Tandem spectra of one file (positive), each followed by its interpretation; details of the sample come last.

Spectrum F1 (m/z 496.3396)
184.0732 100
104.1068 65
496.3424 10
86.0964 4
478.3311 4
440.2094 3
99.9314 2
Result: Level 3: LPC 16:0 | C24H50NO7P | [M+H]+. Retention time: 2429 s.
Assigned peaks: 86.0964 = C5H12N+ | 104.1068 = C5H14NO+ | 184.0732 = C5H15NO4P+ | 496.3424 = C24H51NO7P+ (precursor)

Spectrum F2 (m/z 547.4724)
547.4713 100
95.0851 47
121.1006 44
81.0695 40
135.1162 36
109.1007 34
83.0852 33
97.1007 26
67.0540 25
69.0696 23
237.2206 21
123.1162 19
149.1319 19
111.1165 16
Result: The ion is C35H63O4+. Likely class: Glycerolipids. Estimated probability 0.99. Retention time: 2425 s.
Assigned peaks: 67.0540 = C5H7+ | 69.0696 = C5H9+ | 81.0695 = C6H9+ | 83.0852 = C6H11+ | 95.0851 = C7H11+ | 97.1007 = C7H13+ | 109.1007 = C8H13+ | 111.1165 = C8H15+ | 121.1006 = C9H13+ | 123.1162 = C9H15+ | 135.1162 = C10H15+ | 149.1319 = C11H17+ | 237.2206 = C16H29O+ | 547.4713 = C35H63O4+ (precursor)

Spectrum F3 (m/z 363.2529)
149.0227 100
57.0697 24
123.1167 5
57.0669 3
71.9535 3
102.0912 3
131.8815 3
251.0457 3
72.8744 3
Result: C22H35O4+; most likely C22H34O4 as [M+H]+. No structure assigned. Likely class: Benzene and substituted derivatives. Estimated probability 0.95. Retention time: 2426 s.
Assigned peaks: 57.0697 = C4H9+ | 123.1167 = C9H15+ | 149.0227 = C8H5O3+
Possible structures for C22H34O4 [M+H]+ (probability): Diisoheptyl phthalate, CC(C)CCCCOC(=O)c1ccccc1C(=O)OCCCCC(C)C (0.20) | Diheptyl phthalate, CCCCCCCOC(=O)c1ccccc1C(=O)OCCCCCCC (0.20) | bis(2,4-dimethylpentan-3-yl) benzene-1,2-dicarboxylate, CC(C)C(OC(=O)c1ccccc1C(=O)OC(C(C)C)C(C)C)C(C)C (0.05) | not listed (0.55)

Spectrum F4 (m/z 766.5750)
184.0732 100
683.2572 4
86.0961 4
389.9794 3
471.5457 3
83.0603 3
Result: ether phosphatidylcholine; PC O-36:5; C44H80NO7P; [M+H]+. Retention time: 2432 s.
Assigned peaks: 184.0732 = C5H15NO4P+

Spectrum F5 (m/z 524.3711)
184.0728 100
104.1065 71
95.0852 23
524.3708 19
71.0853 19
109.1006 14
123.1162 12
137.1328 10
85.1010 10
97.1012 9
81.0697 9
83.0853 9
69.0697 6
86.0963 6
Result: Level 3: LPC 18:0 | C26H54NO7P | [M+H]+. Retention time: 2432 s.
Assigned peaks: 69.0697 = C5H9+ | 71.0853 = C5H11+ | 81.0697 = C6H9+ | 83.0853 = C6H11+ | 85.1010 = C6H13+ | 86.0963 = C5H12N+ | 95.0852 = C7H11+ | 97.1012 = C7H13+ | 104.1065 = C5H14NO+ | 109.1006 = C8H13+ | 123.1162 = C9H15+ | 137.1328 = C10H17+ | 184.0728 = C5H15NO4P+ | 524.3708 = C26H55NO7P+ (precursor)

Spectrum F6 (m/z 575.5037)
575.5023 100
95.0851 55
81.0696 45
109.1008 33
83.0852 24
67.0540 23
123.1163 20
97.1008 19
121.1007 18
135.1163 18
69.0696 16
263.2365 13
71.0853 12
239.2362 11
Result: The ion is C37H67O4+. Estimated probability 0.99. Retention time: 2434 s.
Assigned peaks: 67.0540 = C5H7+ | 69.0696 = C5H9+ | 71.0853 = C5H11+ | 81.0696 = C6H9+ | 83.0852 = C6H11+ | 95.0851 = C7H11+ | 97.1008 = C7H13+ | 109.1008 = C8H13+ | 121.1007 = C9H13+ | 123.1163 = C9H15+ | 135.1163 = C10H15+ | 239.2362 = C16H31O+ | 263.2365 = C18H31O+ | 575.5023 = C37H67O4+ (precursor)

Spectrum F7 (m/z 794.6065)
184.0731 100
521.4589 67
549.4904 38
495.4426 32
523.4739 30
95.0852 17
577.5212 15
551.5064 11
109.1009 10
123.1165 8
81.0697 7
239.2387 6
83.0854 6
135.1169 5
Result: ether phosphatidylcholine; PC O-38:5; C46H84NO7P; [M+H]+. Retention time: 2431 s.
Assigned peaks: 81.0697 = C6H9+ | 83.0854 = C6H11+ | 95.0852 = C7H11+ | 109.1009 = C8H13+ | 123.1165 = C9H15+ | 135.1169 = C10H15+ | 184.0731 = C5H15NO4P+ | 495.4426 = C34H57NO+• | 521.4589 = C36H59NO+• | 523.4739 = C36H61NO+• | 549.4904 = C38H63NO+• | 551.5064 = C38H65NO+• | 577.5212 = C40H67NO+•

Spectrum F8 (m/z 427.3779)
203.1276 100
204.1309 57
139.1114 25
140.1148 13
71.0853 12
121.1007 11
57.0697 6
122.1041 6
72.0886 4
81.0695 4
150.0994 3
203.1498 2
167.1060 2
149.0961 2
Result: C26H51O4+; most likely C26H50O4 as [M+H]+. No structure assigned. Likely class: Fatty Acyls. Estimated probability 0.99. Retention time: 2427 s.
Assigned peaks: 57.0697 = C4H9+ | 71.0853 = C5H11+ | 121.1007 = C9H13+ | 139.1114 = C9H15O+ | 203.1276 = C10H19O4+
Possible structures for C26H50O4 [M+H]+ (probability): bis (2ethylhexyl) sebacate, CCCCC(CC)COC(=O)CCCCCCCCC(=O)OCC(CC)CCCC (0.30) | Dioctyl sebacate, CCCCCCCCOC(=O)CCCCCCCCC(=O)OCCCCCCCC (0.18) | bis(6-methylheptyl) decanedioate, CC(C)CCCCCOC(=O)CCCCCCCCC(=O)OCCCCCC(C)C (0.05) | bis(2-ethylhexyl) 2-ethyloctanedioate, CCCCC(CC)COC(=O)CCCCCC(CC)C(=O)OCC(CC)CCCC (0.04) | not listed (0.43)

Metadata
Organism or sample type: Homo sapiens
Mass spectrometer: Orbitrap Eclipse
Material: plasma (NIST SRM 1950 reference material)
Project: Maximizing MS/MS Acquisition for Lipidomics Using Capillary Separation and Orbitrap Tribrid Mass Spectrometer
Tags: lipidomics, nanoLC, tribrid instrument
Repository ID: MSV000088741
